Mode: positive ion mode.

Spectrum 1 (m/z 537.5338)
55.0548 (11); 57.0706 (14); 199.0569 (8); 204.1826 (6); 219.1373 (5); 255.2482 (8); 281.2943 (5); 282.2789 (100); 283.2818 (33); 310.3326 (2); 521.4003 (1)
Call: The ion is C34H69N2O2+. Observed at 13.3 min.
Annotated peaks: 282.2789 C18H36NO+; 281.2943 C18H37N2+; 57.0706 C4H9+; 55.0548 C4H7+

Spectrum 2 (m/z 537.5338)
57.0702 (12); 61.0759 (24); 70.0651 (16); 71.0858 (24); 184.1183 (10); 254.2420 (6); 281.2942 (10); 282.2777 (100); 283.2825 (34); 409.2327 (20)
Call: Ion C34H69N2O2+, likely [M+H]+ of C34H68N2O2; structure open. Observed at 13.3 min.
Annotated peaks: 282.2777 C18H36NO+; 281.2942 C18H37N2+; 71.0858 C5H11+; 70.0651 C4H8N+; 61.0759 C2H9N2+; 57.0702 C4H9+
Candidates for C34H68N2O2 [M+H]+, with the chance of each: N-[2-(hexadecanoylamino)ethyl]hexadecanamide, CCCCCCCCCCCCCCCC(=O)NCCNC(=O)CCCCCCCCCCCCCCC 0.50; other 0.50

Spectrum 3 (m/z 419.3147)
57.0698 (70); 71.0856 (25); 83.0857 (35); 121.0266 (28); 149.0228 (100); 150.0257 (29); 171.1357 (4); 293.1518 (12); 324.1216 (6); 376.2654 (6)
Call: Ion C26H43O4+, likely [M+H]+ of C26H42O4; structure open. Class: Benzene and substituted derivatives. Observed at 13.4 min.
Annotated peaks: 149.0228 C8H5O3+; 83.0857 C6H11+; 71.0856 C5H11+; 57.0698 C4H9+
Candidates for C26H42O4 [M+H]+, with the chance of each: Diisononyl phthalate, CC(C)CCCCCCOC(=O)c1ccccc1C(=O)OCCCCCCC(C)C 0.30; Bis(3,5,5-trimethylhexyl) phthalate, CC(CCOC(=O)c1ccccc1C(=O)OCCC(C)CC(C)(C)C)CC(C)(C)C 0.07; Octyl decyl phthalate, CCCCCCCCCCOC(=O)c1ccccc1C(=O)OCCCCCCCC 0.05; Dinonyl phthalate, CCCCCCCCCOC(=O)c1ccccc1C(=O)OCCCCCCCCC 0.04; CC(C)CCCCCCCOC(=O)c1ccccc1C(=O)OCCCCCC(C)C 0.04; other 0.50

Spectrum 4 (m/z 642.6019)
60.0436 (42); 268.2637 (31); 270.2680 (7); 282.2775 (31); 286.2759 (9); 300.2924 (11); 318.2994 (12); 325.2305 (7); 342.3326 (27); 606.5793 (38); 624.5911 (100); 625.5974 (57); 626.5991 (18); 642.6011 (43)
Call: Lipid Cer 39:0;O4 (C39H79NO5, [M+H]+); chains and positions are not fixed. Observed at 13.6 min.
Annotated peaks: 642.6011 precursor; 624.5911 C39H78NO4+; 606.5793 C39H76NO3+; 318.2994 C18H40NO3+; 282.2775 C18H36NO+; 268.2637 C17H34NO+; 60.0436 C2H6NO+

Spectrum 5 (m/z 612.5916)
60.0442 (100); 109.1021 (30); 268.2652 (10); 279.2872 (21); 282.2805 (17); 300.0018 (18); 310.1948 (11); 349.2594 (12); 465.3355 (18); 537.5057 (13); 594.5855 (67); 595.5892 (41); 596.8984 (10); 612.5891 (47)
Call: Ion C38H78NO4+, likely [M+H]+ of C38H77NO4; structure open. Class: Sphingolipids. Observed at 13.6 min.
Annotated peaks: 612.5891 precursor; 282.2805 C18H36NO+; 109.1021 C8H13+; 60.0442 C2H6NO+

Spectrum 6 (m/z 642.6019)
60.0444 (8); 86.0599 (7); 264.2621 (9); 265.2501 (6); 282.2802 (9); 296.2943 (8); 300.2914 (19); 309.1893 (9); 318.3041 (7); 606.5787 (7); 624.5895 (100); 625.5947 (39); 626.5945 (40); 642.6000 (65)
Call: Lipid Cer 39:0;O4 (C39H79NO5, [M+H]+); chains and positions are not fixed. Observed at 13.6 min.
Annotated peaks: 642.6000 precursor; 624.5895 C39H78NO4+; 606.5787 C39H76NO3+; 296.2943 C19H38NO+; 282.2802 C18H36NO+; 86.0599 C4H8NO+; 60.0444 C2H6NO+

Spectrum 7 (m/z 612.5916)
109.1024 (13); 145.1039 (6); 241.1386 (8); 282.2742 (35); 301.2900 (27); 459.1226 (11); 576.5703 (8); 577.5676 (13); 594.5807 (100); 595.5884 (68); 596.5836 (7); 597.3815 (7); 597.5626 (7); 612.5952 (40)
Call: Ion C38H78NO4+, likely [M+H]+ of C38H77NO4; structure open. Observed at 13.6 min.
Annotated peaks: 612.5952 precursor; 594.5807 C38H76NO3+; 576.5703 C38H74NO2+; 301.2900 C22H37+

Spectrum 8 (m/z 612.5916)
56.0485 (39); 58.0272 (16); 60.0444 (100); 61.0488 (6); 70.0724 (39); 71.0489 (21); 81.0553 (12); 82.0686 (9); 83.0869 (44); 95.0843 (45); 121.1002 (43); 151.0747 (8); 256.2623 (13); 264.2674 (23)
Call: Lipid Cer 38:0;O3 (C38H77NO4, [M+H]+); chains and positions are not fixed. Observed at 13.6 min.
Annotated peaks: 264.2674 C18H34N+; 256.2623 C16H34NO+; 151.0747 C9H11O2+; 121.1002 C9H13+; 71.0489 C4H7O+; 60.0444 C2H6NO+; 56.0485 C3H6N+

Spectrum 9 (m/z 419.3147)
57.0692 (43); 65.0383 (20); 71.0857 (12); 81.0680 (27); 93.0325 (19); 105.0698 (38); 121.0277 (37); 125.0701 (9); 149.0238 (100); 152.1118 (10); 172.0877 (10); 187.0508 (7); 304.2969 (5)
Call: C26H42O4, [M+H]+: Diisononyl phthalate or an isomer (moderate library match). C(CCCC(C)C)CCOC(=O)c1ccccc1C(=O)OCCCCCCC(C)C. Class: Benzene and substituted derivatives. Observed at 13.6 min.
Annotated peaks: 149.0238 C8H5O3+; 121.0277 C7H5O2+; 93.0325 C6H5O+; 71.0857 C5H11+; 65.0383 C5H5+; 57.0692 C4H9+

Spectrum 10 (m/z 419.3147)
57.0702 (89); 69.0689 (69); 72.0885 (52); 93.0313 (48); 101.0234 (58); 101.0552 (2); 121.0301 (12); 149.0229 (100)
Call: Ion C26H43O4+, likely [M+H]+ of C26H42O4; structure open. Class: Benzene and substituted derivatives. Observed at 13.7 min.
Annotated peaks: 149.0229 C8H5O3+; 101.0234 C4H5O3+; 69.0689 C5H9+; 57.0702 C4H9+
Candidates for C26H42O4 [M+H]+, with the chance of each: Diisononyl phthalate, CC(C)CCCCCCOC(=O)c1ccccc1C(=O)OCCCCCCC(C)C 0.26; Octyl decyl phthalate, CCCCCCCCCCOC(=O)c1ccccc1C(=O)OCCCCCCCC 0.06; Bis(3,5,5-trimethylhexyl) phthalate, CC(CCOC(=O)c1ccccc1C(=O)OCCC(C)CC(C)(C)C)CC(C)(C)C 0.05; Dinonyl phthalate, CCCCCCCCCOC(=O)c1ccccc1C(=O)OCCCCCCCCC 0.04; other 0.59

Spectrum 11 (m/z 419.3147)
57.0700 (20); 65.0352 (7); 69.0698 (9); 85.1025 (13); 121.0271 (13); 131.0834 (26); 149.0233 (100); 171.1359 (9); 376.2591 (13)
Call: The ion is C26H43O4+. Class: Benzene and substituted derivatives. Observed at 13.7 min.
Annotated peaks: 376.2591 C23H36O4+•; 149.0233 C8H5O3+; 69.0698 C5H9+; 57.0700 C4H9+
Candidates for C26H42O4 [M+H]+, with the chance of each: Octyl decyl phthalate, CCCCCCCCCCOC(=O)c1ccccc1C(=O)OCCCCCCCC 0.10; 2-octadecoxycarbonylbenzoic acid, CCCCCCCCCCCCCCCCCCOC(=O)c1ccccc1C(=O)O 0.06; Diisononyl phthalate, CC(C)CCCCCCOC(=O)c1ccccc1C(=O)OCCCCCCC(C)C 0.06; Dinonyl phthalate, CCCCCCCCCOC(=O)c1ccccc1C(=O)OCCCCCCCCC 0.05; 1-O-heptyl 2-O-undecyl benzene-1,2-dicarboxylate, CCCCCCCCCCCOC(=O)c1ccccc1C(=O)OCCCCCCC 0.03; other 0.70

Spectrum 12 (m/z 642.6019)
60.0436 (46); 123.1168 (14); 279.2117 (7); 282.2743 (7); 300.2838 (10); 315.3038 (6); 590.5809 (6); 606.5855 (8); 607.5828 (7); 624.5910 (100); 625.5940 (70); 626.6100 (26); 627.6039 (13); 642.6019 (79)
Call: Lipid Cer 39:0;O4 (C39H79NO5, [M+H]+); chains and positions are not fixed. Observed at 13.8 min.
Annotated peaks: 642.6019 precursor; 624.5910 C39H78NO4+; 315.3038 C23H39+; 123.1168 C9H15+; 60.0436 C2H6NO+

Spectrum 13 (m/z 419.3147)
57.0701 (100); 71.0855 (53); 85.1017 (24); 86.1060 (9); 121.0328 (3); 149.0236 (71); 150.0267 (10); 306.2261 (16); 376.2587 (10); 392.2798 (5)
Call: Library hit: Diisononyl phthalate; C26H42O4; [M+H]+; CC(C)CCCCCCOC(=O)c1ccccc1C(=O)OCCCCCCC(C)C. The isomer Maxacalcitol (C=C1C(=CC=C2CCCC3(C)C2CCC3C(C)OCCC(C)(C)O)CC(O)CC1O) fits about as well. Belongs to Benzenoids / Benzene and substituted derivatives. Observed at 13.8 min.
Annotated peaks: 149.0236 C8H5O3+; 85.1017 C6H13+; 71.0855 C5H11+; 57.0701 C4H9+

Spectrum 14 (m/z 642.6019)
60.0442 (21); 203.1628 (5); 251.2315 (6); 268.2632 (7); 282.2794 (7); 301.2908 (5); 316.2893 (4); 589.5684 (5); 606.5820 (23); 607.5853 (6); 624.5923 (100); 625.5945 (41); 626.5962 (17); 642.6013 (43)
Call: Lipid Cer 39:0;O4 (C39H79NO5, [M+H]+); chains and positions are not fixed. Observed at 13.9 min.
Annotated peaks: 642.6013 precursor; 624.5923 C39H78NO4+; 606.5820 C39H76NO3+; 282.2794 C18H36NO+; 268.2632 C17H34NO+; 60.0442 C2H6NO+

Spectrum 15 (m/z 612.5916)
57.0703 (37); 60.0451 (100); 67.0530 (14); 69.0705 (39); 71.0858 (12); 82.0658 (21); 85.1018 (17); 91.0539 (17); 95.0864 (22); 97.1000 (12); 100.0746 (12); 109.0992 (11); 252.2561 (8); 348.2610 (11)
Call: Lipid Cer 38:0;O3 (C38H77NO4, [M+H]+); chains and positions are not fixed. Observed at 13.9 min.
Annotated peaks: 95.0864 C7H11+; 91.0539 C7H7+; 85.1018 C6H13+; 82.0658 C5H8N+; 71.0858 C5H11+; 69.0705 C5H9+; 60.0451 C2H6NO+; 57.0703 C4H9+

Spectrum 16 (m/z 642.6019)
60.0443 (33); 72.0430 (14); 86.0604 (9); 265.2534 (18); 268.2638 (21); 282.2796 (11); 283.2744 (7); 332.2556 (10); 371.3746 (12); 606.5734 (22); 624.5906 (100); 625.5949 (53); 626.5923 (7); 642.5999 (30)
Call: Lipid Cer 39:0;O4 (C39H79NO5, [M+H]+); chains and positions are not fixed. Observed at 14.0 min.
Annotated peaks: 642.5999 precursor; 624.5906 C39H78NO4+; 282.2796 C18H36NO+; 268.2638 C17H34NO+; 265.2534 C18H33O+; 86.0604 C4H8NO+; 60.0443 C2H6NO+

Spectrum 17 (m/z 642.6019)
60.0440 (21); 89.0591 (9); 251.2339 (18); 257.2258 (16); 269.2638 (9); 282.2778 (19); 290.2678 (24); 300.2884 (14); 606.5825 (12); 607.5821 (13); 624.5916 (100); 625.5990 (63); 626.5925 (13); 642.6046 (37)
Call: Lipid Cer 39:0;O4 (C39H79NO5, [M+H]+); chains and positions are not fixed. Observed at 14.0 min.
Annotated peaks: 642.6046 precursor; 624.5916 C39H78NO4+; 606.5825 C39H76NO3+; 300.2884 C18H38NO2+; 290.2678 C16H36NO3+; 282.2778 C18H36NO+; 257.2258 C19H29+; 60.0440 C2H6NO+

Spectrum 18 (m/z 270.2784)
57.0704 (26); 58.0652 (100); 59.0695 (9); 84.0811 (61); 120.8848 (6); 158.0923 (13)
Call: The ion is C17H36NO+. Observed at 14.5 min.
Annotated peaks: 84.0811 C5H10N+; 58.0652 C3H8N+; 57.0704 C4H9+

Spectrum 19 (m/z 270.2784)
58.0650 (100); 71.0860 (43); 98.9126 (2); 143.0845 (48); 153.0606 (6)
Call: The ion is C17H36NO+. Observed at 14.6 min.
Annotated peaks: 71.0860 C5H11+; 58.0650 C3H8N+

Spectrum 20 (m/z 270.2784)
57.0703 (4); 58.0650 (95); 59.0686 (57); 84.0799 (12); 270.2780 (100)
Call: The ion is C17H36NO+. Observed at 14.8 min.
Annotated peaks: 270.2780 precursor; 84.0799 C5H10N+; 58.0650 C3H8N+; 57.0703 C4H9+

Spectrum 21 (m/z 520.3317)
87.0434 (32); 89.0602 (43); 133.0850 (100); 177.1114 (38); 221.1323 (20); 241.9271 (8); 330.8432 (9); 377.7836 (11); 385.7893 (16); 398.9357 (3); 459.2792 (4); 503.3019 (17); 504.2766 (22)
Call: [M+NH4]+ of C22H46O12: undecaethylene glycol, OCCOCCOCCOCCOCCOCCOCCOCCOCCOCCOCCO, or an isomer much like it. Class: Organooxygen compounds. Observed at 14.9 min.
Annotated peaks: 459.2792 C20H43O11+; 221.1323 C17H17+; 177.1114 C8H17O4+; 133.0850 C6H13O3+; 89.0602 C4H9O2+; 87.0434 C4H7O2+
Candidates for C22H46O12 [M+NH4]+, with the chance of each: undecaethylene glycol, OCCOCCOCCOCCOCCOCCOCCOCCOCCOCCOCCO 0.46; other 0.54

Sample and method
Source: Tunicata
Acquired on: 6545 Q-TOF LC/MS
Preparation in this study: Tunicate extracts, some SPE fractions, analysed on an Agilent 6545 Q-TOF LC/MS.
Study design: Tunicates (mainly Didemnum and Lissoclinum) were collected in 2018 and extracted for LC-MS/MS natural product profiling. The runs are specimen extracts, fractions and blanks.
Method: Agilent 6545 Q-TOF LC/MS
Material: tunicate
Data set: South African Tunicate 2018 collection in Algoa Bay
